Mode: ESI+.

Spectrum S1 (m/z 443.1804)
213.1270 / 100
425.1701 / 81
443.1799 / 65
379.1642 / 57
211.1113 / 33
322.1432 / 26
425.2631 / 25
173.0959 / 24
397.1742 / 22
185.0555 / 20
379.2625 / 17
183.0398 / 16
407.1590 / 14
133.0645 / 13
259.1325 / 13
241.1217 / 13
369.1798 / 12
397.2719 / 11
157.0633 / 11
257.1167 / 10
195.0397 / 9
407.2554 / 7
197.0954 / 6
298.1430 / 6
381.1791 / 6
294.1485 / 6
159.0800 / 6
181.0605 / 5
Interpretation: The ion is C23H27N2O7+. (p = 0.99). tR 11.8 min.

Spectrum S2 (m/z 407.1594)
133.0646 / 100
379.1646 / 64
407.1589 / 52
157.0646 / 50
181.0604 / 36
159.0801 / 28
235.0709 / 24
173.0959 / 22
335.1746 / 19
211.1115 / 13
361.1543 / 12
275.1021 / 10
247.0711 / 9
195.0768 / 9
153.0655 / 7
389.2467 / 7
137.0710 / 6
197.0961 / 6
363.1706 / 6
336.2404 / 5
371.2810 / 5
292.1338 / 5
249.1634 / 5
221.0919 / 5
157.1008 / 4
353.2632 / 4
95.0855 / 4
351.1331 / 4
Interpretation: Ion C23H23N2O5+, likely [M+H]+ of C23H22N2O5; structure open. (p = 0.82). tR 11.8 min.

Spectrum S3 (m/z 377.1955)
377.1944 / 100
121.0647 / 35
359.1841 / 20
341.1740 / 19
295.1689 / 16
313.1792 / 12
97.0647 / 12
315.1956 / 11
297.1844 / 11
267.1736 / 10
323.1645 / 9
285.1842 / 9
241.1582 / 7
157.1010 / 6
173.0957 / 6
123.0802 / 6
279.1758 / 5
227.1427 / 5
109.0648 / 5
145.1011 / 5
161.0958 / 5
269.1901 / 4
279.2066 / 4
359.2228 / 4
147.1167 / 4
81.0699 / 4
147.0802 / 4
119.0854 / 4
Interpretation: Ion C21H29O6+, likely [M+H]+ of C21H28O6; structure open. Likely class: Steroids and steroid derivatives. (p = 0.97). tR 11.9 min.
Structure candidates for C21H28O6 [M+H]+, most likely first: 6% CC12CCC(=O)C=C1CCC1C2C(O)CC2(C)C1CCC2(O)C(=O)C(=O)O (in silico); 5% CC12CC(C=O)C(=O)C=C1CCC1C2C(O)CC2(C)C1CCC2(O)C(=O)O; 89% not listed

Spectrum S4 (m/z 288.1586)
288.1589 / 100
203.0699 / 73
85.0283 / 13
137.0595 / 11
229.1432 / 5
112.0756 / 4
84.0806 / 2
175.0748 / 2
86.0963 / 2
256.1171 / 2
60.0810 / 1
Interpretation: The ion is C17H22NO3+. Likely class: Phenols. (p = 0.99). tR 11.9 min.

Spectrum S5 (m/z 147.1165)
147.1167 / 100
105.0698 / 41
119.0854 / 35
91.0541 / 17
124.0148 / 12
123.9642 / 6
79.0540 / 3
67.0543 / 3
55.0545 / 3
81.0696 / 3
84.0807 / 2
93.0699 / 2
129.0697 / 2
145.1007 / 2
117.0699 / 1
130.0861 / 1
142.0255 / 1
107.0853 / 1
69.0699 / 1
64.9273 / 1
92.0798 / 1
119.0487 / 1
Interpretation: The ion is C11H15+. Possibly formed in the source. (p = 1.00). tR 11.9 min.

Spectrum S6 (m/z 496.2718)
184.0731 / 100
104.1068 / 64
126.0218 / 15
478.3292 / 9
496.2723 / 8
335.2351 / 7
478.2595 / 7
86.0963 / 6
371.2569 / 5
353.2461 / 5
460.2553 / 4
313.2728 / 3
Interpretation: Level 4: C24H35F2N5O4 | [M+H]+. tR 11.9 min.

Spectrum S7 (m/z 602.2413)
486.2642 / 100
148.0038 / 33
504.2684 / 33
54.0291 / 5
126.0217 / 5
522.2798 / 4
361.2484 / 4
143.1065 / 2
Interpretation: Ion C26H45NNaO9S2+, likely [M+Na]+ of C26H45NO9S2; structure open. Likely class: Steroids and steroid derivatives. (p = 0.98). tR 11.9 min.
Structure candidates for C26H45NO9S2 [M+Na]+, most likely first: 5% Taurochenodeoxycholic acid 7-sulfate, CC(CCC(=O)NCCS(=O)(=O)O)C1CCC2C3C(OS(=O)(=O)O)CC4CC(O)CCC4(C)C3CCC12C; 5% Taurochenodeoxycholic acid 3-sulfate, CC(CCC(=O)NCCS(=O)(=O)O)C1CCC2C3C(O)CC4CC(OS(=O)(=O)O)CCC4(C)C3CCC12C; 90% not listed

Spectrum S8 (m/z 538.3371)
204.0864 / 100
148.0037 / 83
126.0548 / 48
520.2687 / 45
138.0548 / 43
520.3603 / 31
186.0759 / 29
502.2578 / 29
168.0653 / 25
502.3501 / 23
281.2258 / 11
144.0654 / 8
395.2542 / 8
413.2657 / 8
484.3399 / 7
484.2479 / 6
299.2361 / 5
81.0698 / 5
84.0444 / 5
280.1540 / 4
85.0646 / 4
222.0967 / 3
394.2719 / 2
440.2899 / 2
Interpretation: Ion C29H48NO8+, likely [M+H]+ of C29H47NO8; structure open. (p = 0.90). tR 11.9 min.

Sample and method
Species: Homo sapiens
Material: meconium
Method: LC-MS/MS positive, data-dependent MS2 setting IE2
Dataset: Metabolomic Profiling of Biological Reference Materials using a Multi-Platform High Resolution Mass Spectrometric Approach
